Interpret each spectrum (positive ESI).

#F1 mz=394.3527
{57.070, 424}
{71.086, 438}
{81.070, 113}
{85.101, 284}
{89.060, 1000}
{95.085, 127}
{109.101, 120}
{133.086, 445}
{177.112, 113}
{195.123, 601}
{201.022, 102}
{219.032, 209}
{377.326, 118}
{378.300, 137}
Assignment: Ion C21H48NO5+, likely [M+NH4]+ of C21H44O5; structure open. Class: Organooxygen compounds. (p = 0.94). Elutes at 6.6 min.
Peaks:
- 377.326: C21H45O5+ loss of NH3
- 195.123: C8H19O5+
- 109.101: C8H13+
- 95.085: C7H11+
- 85.101: C6H13+
- 81.070: C6H9+
- 71.086: C5H11+
- 57.070: C4H9+
Chance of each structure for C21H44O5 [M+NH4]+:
- 2-[2-[2-(2-tridecoxyethoxy)ethoxy]ethoxy]ethanol, CCCCCCCCCCCCCOCCOCCOCCOCCO: 30%
- 2-[2-[2-[2-(11-methyldodecoxy)ethoxy]ethoxy]ethoxy]ethanol, CC(C)CCCCCCCCCCOCCOCCOCCOCCO: 5%
- other: 65%

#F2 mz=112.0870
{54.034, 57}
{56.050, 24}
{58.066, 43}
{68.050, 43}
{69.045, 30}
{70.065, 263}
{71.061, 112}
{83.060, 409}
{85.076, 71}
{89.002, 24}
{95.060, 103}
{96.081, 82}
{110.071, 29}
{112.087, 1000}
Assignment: Composition C5H10N3+; not identified further. (p = 1.00). Elutes at 7.3 min.
Peaks:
- 112.087: C5H10N3+ (precursor)
- 95.060: C5H7N2+ loss of NH3
- 85.076: C4H9N2+ loss of HCN
- 83.060: C4H7N2+ loss of CH3N
- 71.061: C3H7N2+ loss of C2H3N
- 70.065: C4H8N+ loss of CH2N2
- 69.045: C3H5N2+ loss of C2H5N
- 68.050: C4H6N+ loss of CH4N2
- 58.066: C3H8N+ loss of C2H2N2
- 56.050: C3H6N+ loss of C2H4N2
- 54.034: C3H4N+ loss of C2H6N2

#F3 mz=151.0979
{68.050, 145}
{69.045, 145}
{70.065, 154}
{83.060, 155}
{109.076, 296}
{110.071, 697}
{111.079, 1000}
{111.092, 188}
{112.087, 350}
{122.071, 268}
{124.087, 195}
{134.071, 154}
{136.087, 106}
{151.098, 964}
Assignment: Composition C7H11N4+; not identified further. (p = 0.99). Elutes at 7.2 min.
Peaks:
- 151.098: C7H11N4+ (precursor)
- 134.071: C7H8N3+ loss of NH3
- 124.087: C6H10N3+ loss of HCN
- 122.071: C6H8N3+ loss of CH3N
- 112.087: C5H10N3+ loss of C2HN
- 111.092: C6H11N2+ loss of CN2
- 110.071: C5H8N3+ loss of C2H3N
- 109.076: C6H9N2+ loss of CH2N2
- 83.060: C4H7N2+ loss of C3H4N2
- 70.065: C4H8N+ loss of C3H3N3
- 69.045: C3H5N2+ loss of C4H6N2
- 68.050: C4H6N+ loss of C3H5N3

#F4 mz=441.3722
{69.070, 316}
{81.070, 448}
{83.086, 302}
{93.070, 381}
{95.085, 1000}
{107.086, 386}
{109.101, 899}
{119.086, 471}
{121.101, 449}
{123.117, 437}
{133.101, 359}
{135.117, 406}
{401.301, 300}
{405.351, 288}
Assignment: Ion C30H49O2+, likely [M+H]+ of C30H48O2; structure open. Class: Prenol lipids. (p = 0.82). Elutes at 7.0 min.
Peaks:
- 405.351: C30H45+ loss of 2 H2O
- 135.117: C10H15+
- 133.101: C10H13+
- 123.117: C9H15+
- 121.101: C9H13+
- 119.086: C9H11+
- 109.101: C8H13+
- 107.086: C8H11+
- 95.085: C7H11+
- 93.070: C7H9+
- 83.086: C6H11+
- 81.070: C6H9+
- 69.070: C5H9+
Chance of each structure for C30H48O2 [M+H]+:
- allobetulone, CC1(C)CCC23CCC4(C)C(CCC5C6(C)CCC(=O)C(C)(C)C6CCC54C)C2C1OC3: 8%
- Canophyllal, CC1C(=O)CCC2C1(C)CCC1C2(C)CCC2(C)C3CC(C)(C)CCC3(C=O)CCC12C: 6%
- other: 86%

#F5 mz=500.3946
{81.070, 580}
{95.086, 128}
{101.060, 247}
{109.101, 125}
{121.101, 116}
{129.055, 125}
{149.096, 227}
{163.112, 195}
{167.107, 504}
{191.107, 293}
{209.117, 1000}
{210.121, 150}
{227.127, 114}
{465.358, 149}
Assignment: Ion C28H54NO6+, likely [M+NH4]+ of C28H50O6; structure open. (p = 0.95). Elutes at 7.3 min.
Peaks:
- 465.358: C28H49O5+ loss of H2O + NH3
- 227.127: C12H19O4+
- 209.117: C12H17O3+
- 191.107: C12H15O2+
- 167.107: C10H15O2+
- 163.112: C11H15O+
- 149.096: C10H13O+
- 129.055: C6H9O3+
- 121.101: C9H13+
- 109.101: C8H13+
- 101.060: C5H9O2+
- 95.086: C7H11+
- 81.070: C6H9+

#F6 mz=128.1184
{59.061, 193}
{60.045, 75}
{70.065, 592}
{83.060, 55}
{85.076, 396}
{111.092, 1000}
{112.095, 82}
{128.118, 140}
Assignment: Composition C6H14N3+; not identified further. (p = 1.00). Elutes at 7.4 min.
Peaks:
- 128.118: C6H14N3+ (precursor)
- 111.092: C6H11N2+ loss of NH3
- 85.076: C4H9N2+ loss of C2H5N
- 83.060: C4H7N2+ loss of C2H7N
- 70.065: C4H8N+ loss of C2H6N2
- 59.061: C2H7N2+ loss of C4H7N
Chance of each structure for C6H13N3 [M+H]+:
- 2-(2-methyl-4,5-dihydroimidazol-1-yl)ethanamine, CC1=NCCN1CCN: 10%
- other: 90%

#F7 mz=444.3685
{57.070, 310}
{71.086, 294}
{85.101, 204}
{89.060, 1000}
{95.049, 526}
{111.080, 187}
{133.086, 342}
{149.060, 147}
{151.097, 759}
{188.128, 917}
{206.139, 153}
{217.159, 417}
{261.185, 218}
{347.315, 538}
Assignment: Tentative composition C25H50NO5+. (p = 0.77). Elutes at 7.0 min.
Peaks:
- 347.315: C20H43O4+ loss of C5H7NO
- 217.159: C15H21O+
- 206.139: C9H20NO4+
- 188.128: C9H18NO3+
- 151.097: C6H15O4+
- 149.060: C9H9O2+
- 111.080: C7H11O+
- 95.049: C6H7O+
- 85.101: C6H13+
- 71.086: C5H11+
- 57.070: C4H9+

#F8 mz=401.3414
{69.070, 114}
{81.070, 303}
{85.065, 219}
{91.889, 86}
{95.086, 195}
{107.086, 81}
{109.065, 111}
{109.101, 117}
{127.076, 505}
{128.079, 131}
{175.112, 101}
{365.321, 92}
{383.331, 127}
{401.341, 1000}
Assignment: Composition C27H45O2+; not identified further. (p = 1.00). Elutes at 7.4 min.
Peaks:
- 401.341: C27H45O2+ (precursor)
- 383.331: C27H43O+ loss of H2O
- 365.321: C27H41+ loss of 2 H2O
- 175.112: C12H15O+
- 127.076: C7H11O2+
- 109.101: C8H13+
- 109.065: C7H9O+
- 107.086: C8H11+
- 95.086: C7H11+
- 85.065: C5H9O+
- 81.070: C6H9+
- 69.070: C5H9+

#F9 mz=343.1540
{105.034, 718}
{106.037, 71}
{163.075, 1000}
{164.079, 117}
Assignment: Composition C20H23O5+; not identified further. Class: Benzene and substituted derivatives. (p = 1.00). Elutes at 6.9 min.
Peaks:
- 163.075: C10H11O2+
- 105.034: C7H5O+

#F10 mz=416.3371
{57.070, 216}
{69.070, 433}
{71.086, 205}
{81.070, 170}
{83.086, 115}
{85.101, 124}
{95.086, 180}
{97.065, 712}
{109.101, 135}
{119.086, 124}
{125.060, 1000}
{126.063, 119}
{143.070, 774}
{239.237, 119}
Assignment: Composition C23H46NO5+; not identified further. (p = 0.98). Elutes at 7.0 min.
Peaks:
- 239.237: C16H31O+
- 143.070: C7H11O3+
- 125.060: C7H9O2+
- 119.086: C9H11+
- 109.101: C8H13+
- 97.065: C6H9O+
- 95.086: C7H11+
- 85.101: C6H13+
- 83.086: C6H11+
- 81.070: C6H9+
- 71.086: C5H11+
- 69.070: C5H9+
- 57.070: C4H9+

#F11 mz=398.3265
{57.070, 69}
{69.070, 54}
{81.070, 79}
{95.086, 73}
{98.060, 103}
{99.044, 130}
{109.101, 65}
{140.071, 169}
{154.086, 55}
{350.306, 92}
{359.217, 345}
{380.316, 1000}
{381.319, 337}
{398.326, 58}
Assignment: Composition C23H44NO4+; not identified further. (p = 0.99). Elutes at 6.9 min.
Peaks:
- 398.326: C23H44NO4+ (precursor)
- 380.316: C23H42NO3+ loss of H2O
- 350.306: C22H40NO2+ loss of CH4O2
- 154.086: C8H12NO2+
- 140.071: C7H10NO2+
- 109.101: C8H13+
- 99.044: C5H7O2+
- 98.060: C5H8NO+
- 95.086: C7H11+
- 81.070: C6H9+
- 69.070: C5H9+
- 57.070: C4H9+

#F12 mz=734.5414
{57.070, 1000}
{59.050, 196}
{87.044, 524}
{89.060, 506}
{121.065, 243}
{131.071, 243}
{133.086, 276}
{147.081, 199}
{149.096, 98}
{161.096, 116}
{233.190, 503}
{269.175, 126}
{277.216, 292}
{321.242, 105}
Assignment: Ion C39H76NO11+, likely [M+NH4]+ of C39H72O11; structure open. (p = 0.90). Elutes at 6.5 min.
Peaks:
- 321.242: C20H33O3+
- 277.216: C18H29O2+
- 269.175: C15H25O4+
- 233.190: C16H25O+
- 161.096: C11H13O+
- 149.096: C10H13O+
- 147.081: C10H11O+
- 131.071: C6H11O3+
- 121.065: C8H9O+
- 87.044: C4H7O2+
- 59.050: C3H7O+
- 57.070: C4H9+

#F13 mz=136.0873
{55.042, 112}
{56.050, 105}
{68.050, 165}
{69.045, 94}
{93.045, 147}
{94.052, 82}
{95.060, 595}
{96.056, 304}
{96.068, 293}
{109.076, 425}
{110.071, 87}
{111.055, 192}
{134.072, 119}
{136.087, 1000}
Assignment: Composition C7H10N3+; not identified further. (p = 0.94). Elutes at 7.3 min.
Peaks:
- 136.087: C7H10N3+ (precursor)
- 110.071: C5H8N3+ loss of C2H2
- 109.076: C6H9N2+ loss of HCN
- 96.056: C4H6N3+ loss of C3H4
- 95.060: C5H7N2+ loss of C2H3N
- 94.052: C5H6N2+•
- 93.045: C5H5N2+ loss of C2H5N
- 69.045: C3H5N2+ loss of C4H5N
- 68.050: C4H6N+ loss of C3H4N2
- 56.050: C3H6N+ loss of C4H4N2

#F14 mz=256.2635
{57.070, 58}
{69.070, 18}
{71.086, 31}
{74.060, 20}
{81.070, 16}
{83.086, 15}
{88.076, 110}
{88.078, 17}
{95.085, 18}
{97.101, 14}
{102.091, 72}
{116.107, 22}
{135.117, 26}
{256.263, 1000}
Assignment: [M+H]+ of C16H33NO. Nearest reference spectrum Palmitamide, CCCCCCCCCCCCCCCC(N)=O; the fit is partial, so an isomer is as likely. Chain isomers are possible. Compound class: Lipids and lipid-like molecules > Fatty Acyls. Elutes at 6.5 min.
Peaks:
- 256.263: C16H34NO+ (precursor)
- 116.107: C6H14NO+
- 102.091: C5H12NO+
- 97.101: C7H13+
- 95.085: C7H11+
- 88.076: C4H10NO+
- 83.086: C6H11+
- 81.070: C6H9+
- 74.060: C3H8NO+
- 71.086: C5H11+
- 69.070: C5H9+
- 57.070: C4H9+

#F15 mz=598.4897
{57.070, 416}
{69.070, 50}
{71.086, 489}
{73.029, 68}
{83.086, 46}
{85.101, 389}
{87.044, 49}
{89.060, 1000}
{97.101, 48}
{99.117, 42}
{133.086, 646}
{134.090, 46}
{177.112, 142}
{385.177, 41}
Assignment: Ion C31H68NO9+, likely [M+NH4]+ of C31H64O9; structure open. Class: Organooxygen compounds. (p = 0.98). Elutes at 6.4 min.
Peaks:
- 99.117: C7H15+
- 97.101: C7H13+
- 87.044: C4H7O2+
- 85.101: C6H13+
- 83.086: C6H11+
- 73.029: C3H5O2+
- 71.086: C5H11+
- 69.070: C5H9+
- 57.070: C4H9+
Chance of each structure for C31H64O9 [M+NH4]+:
- CCCCCCCCCCCCCCCOCCOCCOCCOCCOCCOCCOCCOCCO: 54%
- other: 46%

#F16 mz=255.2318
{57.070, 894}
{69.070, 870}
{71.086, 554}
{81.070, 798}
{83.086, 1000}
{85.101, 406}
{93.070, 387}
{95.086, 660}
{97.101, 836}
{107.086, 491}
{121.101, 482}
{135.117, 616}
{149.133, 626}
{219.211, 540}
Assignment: Composition C16H31O2+; not identified further. Class: Fatty Acyls. (p = 1.00). Elutes at 6.6 min.
Peaks:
- 219.211: C16H27+ loss of 2 H2O
- 135.117: C10H15+
- 121.101: C9H13+
- 107.086: C8H11+
- 97.101: C7H13+
- 95.086: C7H11+
- 93.070: C7H9+
- 85.101: C6H13+
- 83.086: C6H11+
- 81.070: C6H9+
- 71.086: C5H11+
- 69.070: C5H9+
- 57.070: C4H9+

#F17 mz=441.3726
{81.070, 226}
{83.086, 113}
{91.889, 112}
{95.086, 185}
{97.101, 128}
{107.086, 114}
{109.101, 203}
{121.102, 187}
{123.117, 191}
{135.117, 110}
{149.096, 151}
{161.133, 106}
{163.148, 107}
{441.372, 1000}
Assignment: Ion C30H49O2+, likely [M+H]+ of C30H48O2; structure open. (p = 0.77). Elutes at 7.4 min.
Peaks:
- 441.372: C30H49O2+ (precursor)
- 163.148: C12H19+
- 161.133: C12H17+
- 149.096: C10H13O+
- 135.117: C10H15+
- 123.117: C9H15+
- 121.102: C9H13+
- 109.101: C8H13+
- 107.086: C8H11+
- 97.101: C7H13+
- 95.086: C7H11+
- 83.086: C6H11+
- 81.070: C6H9+
Chance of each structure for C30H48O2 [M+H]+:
- allobetulone, CC1(C)CCC23CCC4(C)C(CCC5C6(C)CCC(=O)C(C)(C)C6CCC54C)C2C1OC3: 8%
- Canophyllal, CC1C(=O)CCC2C1(C)CCC1C2(C)CCC2(C)C3CC(C)(C)CCC3(C=O)CCC12C: 6%
- other: 86%

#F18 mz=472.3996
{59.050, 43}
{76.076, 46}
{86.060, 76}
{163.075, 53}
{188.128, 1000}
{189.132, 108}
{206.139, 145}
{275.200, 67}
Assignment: Ion C27H54NO5+, likely [M+H]+ of C27H53NO5; structure open. Class: Fatty Acyls. (p = 0.94). Elutes at 7.4 min.
Peaks:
- 206.139: C9H20NO4+
- 188.128: C9H18NO3+
- 163.075: C10H11O2+
- 86.060: C4H8NO+
- 76.076: C3H10NO+
- 59.050: C3H7O+
Chance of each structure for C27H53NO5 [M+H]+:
- CCCCCCCCCCCCCCCCCC(=O)OCCCNC(=O)C(O)C(C)(C)CO (in silico): 20%
- other: 80%

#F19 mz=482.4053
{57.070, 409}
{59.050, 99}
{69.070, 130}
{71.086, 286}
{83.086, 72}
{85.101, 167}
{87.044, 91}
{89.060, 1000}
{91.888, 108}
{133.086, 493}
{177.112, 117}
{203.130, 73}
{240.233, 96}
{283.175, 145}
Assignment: Ion C25H56NO7+, likely [M+NH4]+ of C25H52O7; structure open. (p = 0.93). Elutes at 6.7 min.
Peaks:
- 283.175: C12H27O7+
- 240.233: C15H30NO+
- 87.044: C4H7O2+
- 85.101: C6H13+
- 83.086: C6H11+
- 71.086: C5H11+
- 69.070: C5H9+
- 59.050: C3H7O+
- 57.070: C4H9+
Chance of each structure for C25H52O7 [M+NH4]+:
- CCCCCCCCCCCCCOCCOCCOCCOCCOCCOCCO: 30%
- CC(C)CCCCCCCCCCOCCOCCOCCOCCOCCOCCO: 11%
- other: 59%

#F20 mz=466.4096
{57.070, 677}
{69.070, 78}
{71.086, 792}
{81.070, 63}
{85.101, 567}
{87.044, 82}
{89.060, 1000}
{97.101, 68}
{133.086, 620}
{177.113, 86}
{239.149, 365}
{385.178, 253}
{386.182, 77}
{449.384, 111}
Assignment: Ion C25H56NO6+, likely [M+NH4]+ of C25H52O6; structure open. Class: Organooxygen compounds. (p = 0.92). Elutes at 6.4 min.
Peaks:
- 449.384: C25H53O6+ loss of NH3
- 239.149: C10H23O6+
- 97.101: C7H13+
- 87.044: C4H7O2+
- 85.101: C6H13+
- 81.070: C6H9+
- 71.086: C5H11+
- 69.070: C5H9+
- 57.070: C4H9+
Chance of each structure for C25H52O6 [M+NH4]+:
- CCCCCCCCCCCCCCCOCCOCCOCCOCCOCCO: 30%
- other: 70%

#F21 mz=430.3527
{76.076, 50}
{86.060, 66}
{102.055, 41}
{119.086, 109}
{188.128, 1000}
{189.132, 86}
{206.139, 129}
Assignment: Composition C24H48NO5+; not identified further. Class: Fatty Acyls. (p = 0.98). Elutes at 6.6 min.
Peaks:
- 206.139: C9H20NO4+
- 188.128: C9H18NO3+
- 119.086: C9H11+
- 102.055: C4H8NO2+
- 86.060: C4H8NO+
- 76.076: C3H10NO+

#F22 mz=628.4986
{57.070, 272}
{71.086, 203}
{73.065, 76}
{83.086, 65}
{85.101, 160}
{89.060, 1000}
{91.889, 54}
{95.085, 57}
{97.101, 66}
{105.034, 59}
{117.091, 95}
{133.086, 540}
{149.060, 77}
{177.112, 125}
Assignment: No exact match. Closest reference: Polidocanol, CCCCCCCCCCCCOCCOCCOCCOCCOCCOCCOCCOCCOCCO ([M+NH4]+ 600.4681), shifted by +28.0313 (+C2H4). Formula C32H66O10, [M+NH4]+. The link is tentative. Elutes at 6.6 min.
Peaks:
- 177.112: C8H17O4+
- 133.086: C6H13O3+
- 117.091: C6H13O2+
- 97.101: C7H13+
- 89.060: C4H9O2+
- 85.101: C6H13+
- 83.086: C6H11+
- 73.065: C4H9O+
- 71.086: C5H11+
- 57.070: C4H9+

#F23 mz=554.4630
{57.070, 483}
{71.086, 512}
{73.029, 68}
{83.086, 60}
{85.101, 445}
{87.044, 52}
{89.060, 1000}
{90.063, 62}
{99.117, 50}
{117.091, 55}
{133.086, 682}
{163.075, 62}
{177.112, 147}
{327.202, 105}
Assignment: Ion C29H64NO8+, likely [M+NH4]+ of C29H60O8; structure open. Class: Organooxygen compounds. (p = 0.98). Elutes at 6.4 min.
Peaks:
- 327.202: C14H31O8+
- 163.075: C10H11O2+
- 117.091: C6H13O2+
- 99.117: C7H15+
- 87.044: C4H7O2+
- 85.101: C6H13+
- 83.086: C6H11+
- 73.029: C3H5O2+
- 71.086: C5H11+
- 57.070: C4H9+
Chance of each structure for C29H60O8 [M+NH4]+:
- CCCCCCCCCCCCCCCOCCOCCOCCOCCOCCOCCOCCO: 56%
- other: 44%

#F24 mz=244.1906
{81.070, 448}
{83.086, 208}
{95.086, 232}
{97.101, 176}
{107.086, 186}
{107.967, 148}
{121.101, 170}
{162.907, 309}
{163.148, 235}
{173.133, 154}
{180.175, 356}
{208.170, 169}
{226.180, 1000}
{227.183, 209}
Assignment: Ion C13H26NO3+, likely [M+H]+ of C13H25NO3; structure open. Class: Fatty Acyls. (p = 0.93). Elutes at 6.9 min.
Peaks:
- 226.180: C13H24NO2+ loss of H2O
- 208.170: C13H22NO+ loss of 2 H2O
- 180.175: C12H22N+ loss of CH2O2 + H2O
- 173.133: C13H17+ loss of H9NO3
- 163.148: C12H19+ loss of CH7NO3
- 121.101: C9H13+
- 107.086: C8H11+
- 97.101: C7H13+
- 95.086: C7H11+
- 83.086: C6H11+
- 81.070: C6H9+
Chance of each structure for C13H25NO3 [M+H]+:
- 13-amino-13-oxotridecanoic acid, NC(=O)CCCCCCCCCCCC(=O)O (in silico): 21%
- other: 79%

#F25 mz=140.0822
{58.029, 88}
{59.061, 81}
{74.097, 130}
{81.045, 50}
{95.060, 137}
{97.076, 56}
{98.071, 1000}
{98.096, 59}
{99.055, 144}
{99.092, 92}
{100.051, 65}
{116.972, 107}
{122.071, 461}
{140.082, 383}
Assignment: Ion C6H10N3O+, likely [M+H]+ of C6H9N3O; structure open. Class: Organonitrogen compounds. (p = 0.95). Elutes at 7.3 min.
Peaks:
- 140.082: C6H10N3O+ (precursor)
- 122.071: C6H8N3+ loss of H2O
- 100.051: C3H6N3O+ loss of C3H4
- 99.055: C4H7N2O+ loss of C2H3N
- 98.071: C4H8N3+ loss of C2H2O
- 97.076: C5H9N2+ loss of HNCO
- 95.060: C5H7N2+ loss of CH3NO
- 81.045: C4H5N2+ loss of C2H5NO
- 59.061: C2H7N2+ loss of C4H3NO
- 58.029: C2H4NO+ loss of C4H6N2

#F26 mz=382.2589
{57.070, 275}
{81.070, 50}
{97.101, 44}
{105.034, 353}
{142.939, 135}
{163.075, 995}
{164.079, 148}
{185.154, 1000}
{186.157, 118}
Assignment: Ion C21H36NO5+, likely [M+NH4]+ of C21H32O5; structure open. Class: Benzene and substituted derivatives. (p = 0.96). Elutes at 6.5 min.
Peaks:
- 185.154: C11H21O2+
- 163.075: C10H11O2+
- 105.034: C7H5O+
- 97.101: C7H13+
- 81.070: C6H9+
- 57.070: C4H9+
Chance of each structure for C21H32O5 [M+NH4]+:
- 1-[2-(2-ethylhexanoyloxy)propoxy]propan-2-yl benzoate, CCCCC(CC)C(=O)OC(C)COCC(C)OC(=O)c1ccccc1: 34%
- CCCCC(CC)C(=O)OC(C)COC(C)COC(=O)c1ccccc1 (in silico): 4%
- other: 62%

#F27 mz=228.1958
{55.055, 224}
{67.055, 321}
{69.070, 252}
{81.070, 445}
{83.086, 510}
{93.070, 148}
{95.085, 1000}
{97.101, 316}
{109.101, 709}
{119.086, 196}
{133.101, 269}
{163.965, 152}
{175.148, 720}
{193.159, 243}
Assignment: Composition C13H26NO2+; not identified further. Class: Fatty Acyls. (p = 1.00). Elutes at 6.9 min.
Peaks:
- 193.159: C13H21O+ loss of H2O + NH3
- 175.148: C13H19+ loss of 2 H2O + NH3
- 133.101: C10H13+ loss of C3H13NO2
- 119.086: C9H11+
- 109.101: C8H13+
- 97.101: C7H13+
- 95.085: C7H11+
- 93.070: C7H9+
- 83.086: C6H11+
- 81.070: C6H9+
- 69.070: C5H9+
- 67.055: C5H7+
- 55.055: C4H7+

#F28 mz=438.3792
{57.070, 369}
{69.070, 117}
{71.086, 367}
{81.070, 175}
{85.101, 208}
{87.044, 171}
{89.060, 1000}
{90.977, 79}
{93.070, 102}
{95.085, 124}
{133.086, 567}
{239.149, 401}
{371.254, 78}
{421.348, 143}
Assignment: Ion C23H52NO6+, likely [M+NH4]+ of C23H48O6; structure open. (p = 0.94). Elutes at 6.7 min.
Peaks:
- 239.149: C10H23O6+
- 95.085: C7H11+
- 93.070: C7H9+
- 87.044: C4H7O2+
- 85.101: C6H13+
- 81.070: C6H9+
- 71.086: C5H11+
- 69.070: C5H9+
- 57.070: C4H9+
Chance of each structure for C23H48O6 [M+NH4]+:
- 2-[2-[2-[2-(2-tridecoxyethoxy)ethoxy]ethoxy]ethoxy]ethanol, CCCCCCCCCCCCCOCCOCCOCCOCCOCCO: 30%
- other: 70%

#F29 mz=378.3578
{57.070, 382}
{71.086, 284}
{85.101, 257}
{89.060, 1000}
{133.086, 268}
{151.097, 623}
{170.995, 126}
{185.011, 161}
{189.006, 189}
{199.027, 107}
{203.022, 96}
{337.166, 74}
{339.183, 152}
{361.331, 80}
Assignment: Ion C21H48NO4+, likely [M+NH4]+ of C21H44O4; structure open. Class: Organooxygen compounds. (p = 0.94). Elutes at 7.0 min.
Peaks:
- 361.331: C21H45O4+ loss of NH3
- 151.097: C6H15O4+
- 85.101: C6H13+
- 71.086: C5H11+
- 57.070: C4H9+
Chance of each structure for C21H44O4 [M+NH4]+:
- 2-[2-(2-pentadecoxyethoxy)ethoxy]ethanol, CCCCCCCCCCCCCCCOCCOCCOCCO: 30%
- other: 70%

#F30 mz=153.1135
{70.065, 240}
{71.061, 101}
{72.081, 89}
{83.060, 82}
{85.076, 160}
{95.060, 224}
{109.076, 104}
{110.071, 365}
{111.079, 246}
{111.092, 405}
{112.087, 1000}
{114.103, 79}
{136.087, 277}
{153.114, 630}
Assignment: Composition C7H13N4+; not identified further. (p = 1.00). Elutes at 7.4 min.
Peaks:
- 153.114: C7H13N4+ (precursor)
- 136.087: C7H10N3+ loss of NH3
- 114.103: C5H12N3+ loss of C2HN
- 112.087: C5H10N3+ loss of C2H3N
- 111.092: C6H11N2+ loss of CH2N2
- 110.071: C5H8N3+ loss of C2H5N
- 109.076: C6H9N2+ loss of CH4N2
- 95.060: C5H7N2+ loss of C2H6N2
- 85.076: C4H9N2+ loss of C3H4N2
- 83.060: C4H7N2+ loss of C3H6N2
- 72.081: C4H10N+ loss of C3H3N3
- 71.061: C3H7N2+ loss of C4H6N2
- 70.065: C4H8N+ loss of C3H5N3

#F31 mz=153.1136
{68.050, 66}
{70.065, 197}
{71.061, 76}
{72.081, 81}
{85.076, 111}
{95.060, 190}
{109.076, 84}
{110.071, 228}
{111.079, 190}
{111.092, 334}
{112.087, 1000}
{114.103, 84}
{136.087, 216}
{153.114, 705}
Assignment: Composition C7H13N4+; not identified further. (p = 1.00). Elutes at 7.1 min.
Peaks:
- 153.114: C7H13N4+ (precursor)
- 136.087: C7H10N3+ loss of NH3
- 114.103: C5H12N3+ loss of C2HN
- 112.087: C5H10N3+ loss of C2H3N
- 111.092: C6H11N2+ loss of CH2N2
- 110.071: C5H8N3+ loss of C2H5N
- 109.076: C6H9N2+ loss of CH4N2
- 95.060: C5H7N2+ loss of C2H6N2
- 85.076: C4H9N2+ loss of C3H4N2
- 72.081: C4H10N+ loss of C3H3N3
- 71.061: C3H7N2+ loss of C4H6N2
- 70.065: C4H8N+ loss of C3H5N3
- 68.050: C4H6N+ loss of C3H7N3

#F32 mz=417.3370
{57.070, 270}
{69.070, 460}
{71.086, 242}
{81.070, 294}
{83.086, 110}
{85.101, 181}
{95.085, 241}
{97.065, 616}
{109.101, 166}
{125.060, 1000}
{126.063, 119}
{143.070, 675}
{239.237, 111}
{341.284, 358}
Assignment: Composition C27H45O3+; not identified further. (p = 0.92). Elutes at 7.0 min.
Peaks:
- 341.284: C24H37O+ loss of C3H8O2
- 239.237: C16H31O+
- 143.070: C7H11O3+
- 125.060: C7H9O2+
- 109.101: C8H13+
- 97.065: C6H9O+
- 95.085: C7H11+
- 85.101: C6H13+
- 83.086: C6H11+
- 81.070: C6H9+
- 71.086: C5H11+
- 69.070: C5H9+
- 57.070: C4H9+
Chance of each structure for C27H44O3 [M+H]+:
- Calcitriol, C=C1C(=CC=C2CCCC3(C)C2CCC3C(C)CCCC(C)(C)O)CC(O)CC1O: 11%
- Paricalcitol, CC(C=CC(C)C(C)(C)O)C1CCC2C(=CC=C3CC(O)CC(O)C3)CCCC21C: 5%
- C=C1CCC(O)C(O)C1=CC=C1CCCC2(C)C1CCC2C(C)CCCC(C)(C)O: 4%
- Secalciferol, C=C1CCC(O)CC1=CC=C1CCCC2(C)C1CCC2C(C)CCC(O)C(C)(C)O: 3%
- other: 77%

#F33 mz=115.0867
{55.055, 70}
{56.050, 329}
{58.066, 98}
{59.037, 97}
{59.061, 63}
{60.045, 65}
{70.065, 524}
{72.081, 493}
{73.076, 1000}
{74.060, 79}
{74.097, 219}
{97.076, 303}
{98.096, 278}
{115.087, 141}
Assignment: Ion C5H11N2O+, likely [M+H]+ of C5H10N2O; structure open. (p = 0.98). Elutes at 7.2 min.
Peaks:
- 115.087: C5H11N2O+ (precursor)
- 97.076: C5H9N2+ loss of H2O
- 74.060: C3H8NO+ loss of C2H3N
- 73.076: C3H9N2+ loss of C2H2O
- 72.081: C4H10N+ loss of HNCO
- 70.065: C4H8N+ loss of CH3NO
- 60.045: C2H6NO+ loss of C3H5N
- 59.061: C2H7N2+ loss of C3H4O
- 58.066: C3H8N+ loss of C2H3NO
- 56.050: C3H6N+ loss of C2H5NO
- 55.055: C4H7+ loss of CH4N2O
Chance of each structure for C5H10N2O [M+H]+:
- N'-prop-1-en-2-ylacetohydrazide, C=C(C)NNC(C)=O: 8%
- N'-[(E)-prop-1-enyl]acetohydrazide, CC=CNNC(C)=O: 6%
- other: 86%

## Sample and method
Sample origin: Homo sapiens
Acquired on: Q Exactive
Study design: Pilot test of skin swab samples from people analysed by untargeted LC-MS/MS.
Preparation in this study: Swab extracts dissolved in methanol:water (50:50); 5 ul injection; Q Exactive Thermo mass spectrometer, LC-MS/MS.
Method: Q Exactive, LC-MS/MS
Material: skin swab
Extract: methanol:water (50:50)
Data set: CMI Loreal pilot swab samples test
